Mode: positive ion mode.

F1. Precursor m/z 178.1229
strong (>30%): 105.034 [C7H5O+ (C4H11N lost)] 119.049 [C8H7O+ (C3H9N lost)] 120.081 [C8H10N+ (C3H6O lost)] 178.123 [C11H16NO+ precursor]
medium (5-30%): 58.066 [C3H8N+ (C8H8O lost)] 69.045 73.029 88.022 91.054 [C7H7+ (C4H9NO lost)] 101.060 121.065 [C8H9O+ (C3H7N lost)] 131.974 132.970 155.975
What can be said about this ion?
The ion is C11H16NO+. Eluted at 1.3 min.
Possible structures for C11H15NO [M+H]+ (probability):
- 4-anilinopentan-2-one, CC(=O)CC(C)Nc1ccccc1 (0.15)
- none of these (0.85)

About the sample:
Organism or sample type: Mus musculus
Acquired on: Q Exactive
Method: C18 positive mode DDA Q Exactive
Material: feces
Project: Maternal Infant Mouse Antibiotics
Keywords: antibiotics, milk
MassIVE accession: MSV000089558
